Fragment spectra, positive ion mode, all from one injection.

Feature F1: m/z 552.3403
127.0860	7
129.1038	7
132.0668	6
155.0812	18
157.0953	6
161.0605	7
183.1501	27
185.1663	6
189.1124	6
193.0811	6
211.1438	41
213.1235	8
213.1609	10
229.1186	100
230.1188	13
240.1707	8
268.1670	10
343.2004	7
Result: Likely formula C27H45N5O7 ([M+H]+, ion C27H46N5O7+). (p = 0.95). RT = 3.7 min.
Fragment ions: 268.1670 C13H22N3O3+ | 240.1707 C12H22N3O2+ | 230.1188 C14H16NO2+ | 229.1186 C10H17N2O4+ | 213.1609 C11H21N2O2+ | 213.1235 C10H17N2O3+ | 211.1438 C9H17N5O+• | 189.1124 C9H17O4+ | 185.1663 C10H21N2O+ | 183.1501 C10H19N2O+ | 161.0605 C10H9O2+ | 155.0812 C7H11N2O2+ | 132.0668 C5H10NO3+

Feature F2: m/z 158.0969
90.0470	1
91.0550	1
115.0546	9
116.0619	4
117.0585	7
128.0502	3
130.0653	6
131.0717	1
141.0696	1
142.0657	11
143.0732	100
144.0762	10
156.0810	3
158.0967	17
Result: The ion is C11H12N+. May be an in-source fragment. (p = 1.00). RT = 3.0 min.
Fragment ions: 158.0967 C11H12N+ (precursor) | 143.0732 C10H9N+• | 142.0657 C10H8N+ (CH4 lost) | 130.0653 C9H8N+ (C2H4 lost) | 115.0546 C9H7+ (C2H5N lost)

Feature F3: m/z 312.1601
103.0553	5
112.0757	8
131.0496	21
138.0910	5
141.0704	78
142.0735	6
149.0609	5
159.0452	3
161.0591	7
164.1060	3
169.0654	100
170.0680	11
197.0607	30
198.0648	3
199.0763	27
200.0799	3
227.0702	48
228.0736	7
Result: The ion is C19H22NO3+. (p = 1.00). RT = 6.5 min.
Fragment ions: 227.0702 C14H11O3+ (C5H11N lost) | 199.0763 C13H11O2+ (C6H11NO lost) | 197.0607 C13H9O2+ (C6H13NO lost) | 169.0654 C12H9O+ (C7H13NO2 lost) | 149.0609 C9H9O2+ (C10H13NO lost) | 141.0704 C11H9+ (C8H13NO3 lost) | 138.0910 C8H12NO+ (C11H10O2 lost) | 131.0496 C9H7O+ (C10H15NO2 lost) | 112.0757 C6H10NO+ | 103.0553 C8H7+

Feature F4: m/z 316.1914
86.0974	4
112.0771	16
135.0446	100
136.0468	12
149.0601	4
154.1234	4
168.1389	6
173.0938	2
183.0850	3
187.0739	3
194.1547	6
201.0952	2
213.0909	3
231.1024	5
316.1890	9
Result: Level 3: C19H25NO3 | [M+H]+ | piperettine or isomer | N1(C(=O)CCCCC=Cc2ccc3c(c2)OCO3)CCCCC1. RT = 6.7 min.
Fragment ions: 316.1890 C19H26NO3+ (precursor) | 231.1024 C14H15O3+ (C5H11N lost) | 194.1547 C12H20NO+ (C7H6O2 lost) | 135.0446 C8H7O2+ (C11H19NO lost)

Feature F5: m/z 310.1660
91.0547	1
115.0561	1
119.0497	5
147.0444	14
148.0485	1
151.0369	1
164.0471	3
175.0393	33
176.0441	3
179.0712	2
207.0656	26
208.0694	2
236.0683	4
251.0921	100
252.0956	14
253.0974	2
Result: [M]+ of Sinapine (C16H24NO5); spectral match. COc1cc(C=CC(=O)OCC[N+](C)(C)C)cc(OC)c1O. RT = 3.1 min.
Fragment ions: 251.0921 C13H15O5+ (C3H9N lost) | 207.0656 C11H11O4+ (C5H13NO lost) | 179.0712 C10H11O3+ (C6H13NO2 lost) | 147.0444 C9H7O2+ coumaroyl acylium | 119.0497 C8H7O+ (C8H17NO4 lost)

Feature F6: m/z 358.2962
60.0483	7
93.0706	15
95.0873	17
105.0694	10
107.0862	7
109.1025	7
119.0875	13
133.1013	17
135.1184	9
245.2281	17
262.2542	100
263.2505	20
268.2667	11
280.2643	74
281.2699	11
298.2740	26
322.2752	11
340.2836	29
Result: The ion is C20H40NO4+. (p = 1.00). RT = 6.9 min.
Fragment ions: 322.2752 C20H36NO2+ (2 H2O lost) | 298.2740 C18H36NO2+ (C2H4O2 lost) | 280.2643 C18H34NO+ (C2H6O3 lost) | 262.2542 C18H32N+ (C2H8O4 lost) | 245.2281 C18H29+ (C2H11NO4 lost) | 133.1013 C10H13+ | 109.1025 C8H13+ | 107.0862 C8H11+ | 105.0694 C8H9+ | 93.0706 C7H9+

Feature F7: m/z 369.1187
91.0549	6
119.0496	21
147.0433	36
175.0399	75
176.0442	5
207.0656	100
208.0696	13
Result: The ion is C17H21O9+. (p = 1.00). RT = 4.4 min.
Fragment ions: 207.0656 C11H11O4+ (C6H10O5 lost) | 175.0399 C10H7O3+ (C7H14O6 lost) | 119.0496 C8H7O+ | 91.0549 C7H7+

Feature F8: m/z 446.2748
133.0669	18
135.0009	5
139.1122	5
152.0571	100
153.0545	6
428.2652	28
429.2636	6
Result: Unassigned. RT = 5.4 min

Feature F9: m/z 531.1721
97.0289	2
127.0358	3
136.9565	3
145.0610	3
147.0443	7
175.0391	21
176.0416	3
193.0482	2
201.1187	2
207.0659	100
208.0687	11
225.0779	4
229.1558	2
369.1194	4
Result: The ion is C23H31O14+. Class: Cinnamic acids and derivatives. (p = 1.00). RT = 4.2 min.
Fragment ions: 207.0659 C11H11O4+ | 175.0391 C10H7O3+ | 147.0443 C9H7O2+

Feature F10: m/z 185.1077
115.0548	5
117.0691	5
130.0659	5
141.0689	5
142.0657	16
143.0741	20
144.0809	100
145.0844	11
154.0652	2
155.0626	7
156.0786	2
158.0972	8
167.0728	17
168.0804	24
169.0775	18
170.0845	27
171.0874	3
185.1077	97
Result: The ion is C12H13N2+. Class: Harmala alkaloids. (p = 1.00). RT = 3.3 min.
Fragment ions: 185.1077 C12H13N2+ (precursor) | 170.0845 C11H10N2+• | 169.0775 C11H9N2+ (CH4 lost) | 168.0804 C12H10N+ (NH3 lost) | 167.0728 C12H9N+• | 158.0972 C11H12N+ (HCN lost) | 144.0809 C10H10N+ (C2H3N lost) | 143.0741 C10H9N+• | 142.0657 C10H8N+ (C2H5N lost) | 130.0659 C9H8N+ (C3H5N lost) | 115.0548 C9H7+ (C3H6N2 lost)

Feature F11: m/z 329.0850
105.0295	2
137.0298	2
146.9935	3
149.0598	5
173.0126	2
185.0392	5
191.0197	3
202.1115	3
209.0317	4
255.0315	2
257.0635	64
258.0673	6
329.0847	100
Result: The ion is C12H18NaO9+. Another ion of the same compound would help confirm this. (p = 0.97). RT = 3.9 min.
Fragment ions: 329.0847 C12H18NaO9+ (precursor) | 257.0635 C9H14NaO7+ (C3H4O2 lost) | 149.0598 C9H9O2+ (C3H9NaO7 lost) | 146.9935 C4H3O6+ (C8H15NaO3 lost)

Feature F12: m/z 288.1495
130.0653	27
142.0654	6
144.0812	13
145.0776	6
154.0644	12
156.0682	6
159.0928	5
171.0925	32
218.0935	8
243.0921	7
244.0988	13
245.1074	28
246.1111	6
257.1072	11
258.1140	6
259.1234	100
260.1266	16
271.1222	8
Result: Likely formula C19H17N3 ([M+H]+, ion C19H18N3+). Class: Harmala alkaloids. (p = 0.99). RT = 4.4 min.
Candidates for C19H17N3 [M+H]+, with the chance of each: 1-(1H-indol-3-yl)-2,3,4,9-tetrahydro-1H-pyrido[3,4-b]indole, c1ccc2c(C3NCCc4c3[nH]c3ccccc43)c[nH]c2c1: 0.48 | C1=CC2c3[nH]c4ccccc4c3CCN2Cc2cnccc21: 0.06 | 1-(1H-indol-2-yl)-2,3,4,9-tetrahydro-1H-pyrido[3,4-b]indole, c1ccc2[nH]c(C3NCCc4c3[nH]c3ccccc43)cc2c1: 0.06 | other: 0.40
Fragment ions: 259.1234 C18H15N2+ (CH3N lost) | 257.1072 C18H13N2+ (CH5N lost) | 245.1074 C17H13N2+ (C2H5N lost) | 243.0921 C17H11N2+ (C2H7N lost) | 171.0925 C11H11N2+ (C8H7N lost) | 159.0928 C10H11N2+ (C9H7N lost) | 144.0812 C10H10N+ (C9H8N2 lost) | 142.0654 C10H8N+ (C9H10N2 lost) | 130.0653 C9H8N+ (C10H10N2 lost)

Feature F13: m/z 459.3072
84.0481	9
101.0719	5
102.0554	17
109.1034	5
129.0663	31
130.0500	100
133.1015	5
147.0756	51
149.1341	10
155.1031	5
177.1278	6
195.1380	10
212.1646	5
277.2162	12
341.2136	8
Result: Likely formula C23H42N2O7 ([M+H]+, ion C23H43N2O7+). (p = 0.91). RT = 4.6 min.
Fragment ions: 341.2136 C22H29O3+ (CH14N2O4 lost) | 277.2162 C18H29O2+ (C5H14N2O5 lost) | 212.1646 C12H22NO2+ | 195.1380 C12H19O2+ | 177.1278 C12H17O+ | 133.1015 C10H13+ | 130.0500 C5H8NO3+ | 129.0663 C5H9N2O2+ | 102.0554 C4H8NO2+ | 101.0719 C4H9N2O+

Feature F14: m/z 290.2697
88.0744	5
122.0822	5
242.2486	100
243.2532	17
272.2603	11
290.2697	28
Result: Likely formula C16H35NO3 ([M+H]+, ion C16H36NO3+). Class: Organonitrogen compounds. (p = 0.81). RT = 5.8 min.
Candidates for C16H35NO3 [M+H]+, with the chance of each: N,N-bis(2-hydroxyethyl)dodecan-1-amine oxide, CCCCCCCCCCCC[N+]([O-])(CCO)CCO: 0.46 | other: 0.54
Fragment ions: 290.2697 C16H36NO3+ (precursor) | 272.2603 C16H34NO2+ (H2O lost) | 242.2486 C15H32NO+ (CH4O2 lost) | 122.0822 C4H12NO3+ (C12H24 lost)

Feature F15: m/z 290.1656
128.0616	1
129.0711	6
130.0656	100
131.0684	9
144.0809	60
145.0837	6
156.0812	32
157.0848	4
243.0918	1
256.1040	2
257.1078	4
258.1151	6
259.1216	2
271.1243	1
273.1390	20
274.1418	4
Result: Likely formula C19H19N3 ([M+H]+, ion C19H20N3+). (p = 0.99). RT = 4.5 min.
Fragment ions: 273.1390 C19H17N2+ (NH3 lost) | 156.0812 C11H10N+ (C8H10N2 lost) | 144.0809 C10H10N+ (C9H10N2 lost) | 130.0656 C9H8N+ (C10H12N2 lost) | 129.0711 C10H9+ (C9H11N3 lost)

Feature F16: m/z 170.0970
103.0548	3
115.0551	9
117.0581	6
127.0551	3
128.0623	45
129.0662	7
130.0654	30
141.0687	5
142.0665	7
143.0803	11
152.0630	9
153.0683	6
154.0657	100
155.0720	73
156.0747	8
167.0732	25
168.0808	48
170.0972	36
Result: The ion is C12H12N+. (p = 1.00). RT = 3.0 min.
Fragment ions: 170.0972 C12H12N+ (precursor) | 154.0657 C11H8N+ (CH4 lost) | 142.0665 C10H8N+ (C2H4 lost) | 130.0654 C9H8N+ (C3H4 lost) | 128.0623 C10H8+• | 115.0551 C9H7+ (C3H5N lost)

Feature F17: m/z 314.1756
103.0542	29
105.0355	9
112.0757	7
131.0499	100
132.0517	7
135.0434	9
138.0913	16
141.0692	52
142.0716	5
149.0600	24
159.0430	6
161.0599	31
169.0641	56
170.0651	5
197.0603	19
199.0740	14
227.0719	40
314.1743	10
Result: The ion is C19H24NO3+. Class: Benzodioxoles. (p = 1.00). RT = 6.5 min.
Fragment ions: 314.1743 C19H24NO3+ (precursor) | 227.0719 C14H11O3+ (C5H13N lost) | 197.0603 C13H9O2+ (C6H15NO lost) | 161.0599 C10H9O2+ (C9H15NO lost) | 149.0600 C9H9O2+ (C10H15NO lost) | 138.0913 C8H12NO+ (C11H12O2 lost) | 131.0499 C9H7O+ (C10H17NO2 lost) | 112.0757 C6H10NO+ | 103.0542 C8H7+

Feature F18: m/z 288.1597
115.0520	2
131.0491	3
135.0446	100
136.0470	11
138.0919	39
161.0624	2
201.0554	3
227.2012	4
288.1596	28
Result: C17H21NO3, seen as [M+H]+. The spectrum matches Piperanine, O=C(C=CCCc1ccc2c(c1)OCO2)N1CCCCC1 (MSI level 2). RT = 6.0 min.
Fragment ions: 288.1596 C17H22NO3+ (precursor) | 138.0919 C8H12NO+ (C9H10O2 lost) | 135.0446 C8H7O2+ methylenedioxybenzyl or methoxybenzoyl | 131.0491 C9H7O+ (C8H15NO2 lost)

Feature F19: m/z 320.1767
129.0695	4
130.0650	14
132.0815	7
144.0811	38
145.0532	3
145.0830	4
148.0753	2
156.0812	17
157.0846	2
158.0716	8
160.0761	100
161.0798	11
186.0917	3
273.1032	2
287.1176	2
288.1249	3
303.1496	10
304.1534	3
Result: The ion is C20H22N3O+. Class: Indoles and derivatives. (p = 0.99). RT = 4.7 min.
Fragment ions: 303.1496 C20H19N2O+ (NH3 lost) | 160.0761 C10H10NO+ (C10H12N2 lost) | 158.0716 C9H8N3+ (C11H14O lost) | 156.0812 C11H10N+ (C9H12N2O lost) | 144.0811 C10H10N+ (C10H12N2O lost) | 132.0815 C9H10N+ (C11H12N2O lost) | 130.0650 C9H8N+ (C11H14N2O lost)

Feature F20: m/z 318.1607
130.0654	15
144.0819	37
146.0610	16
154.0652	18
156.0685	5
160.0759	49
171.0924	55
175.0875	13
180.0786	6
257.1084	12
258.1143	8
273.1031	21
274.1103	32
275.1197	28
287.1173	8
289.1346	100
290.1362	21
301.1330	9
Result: The ion is C20H20N3O+. (p = 0.99). RT = 4.6 min.
Fragment ions: 289.1346 C19H17N2O+ (CH3N lost) | 275.1197 C18H15N2O+ (C2H5N lost) | 274.1103 C18H14N2O+• | 273.1031 C18H13N2O+ (C2H7N lost) | 257.1084 C18H13N2+ (C2H7NO lost) | 175.0875 C10H11N2O+ (C10H9N lost) | 171.0924 C11H11N2+ (C9H9NO lost) | 160.0759 C10H10NO+ (C10H10N2 lost) | 154.0652 C11H8N+ (C9H12N2O lost) | 146.0610 C9H8NO+ (C11H12N2 lost) | 144.0819 C10H10N+ (C10H10N2O lost) | 130.0654 C9H8N+ (C11H12N2O lost)

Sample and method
Source given for the study: food metagenome
Mass spectrometer: maXis
Setting: solid material, frozen
Extract: ethanol-water (19:1)
Food category: food_source_plant
Method: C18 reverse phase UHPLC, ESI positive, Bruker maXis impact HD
Material: Sauerkraut_canned_low_sodium
Project: GFOP - Food - Beverage - Data set 1
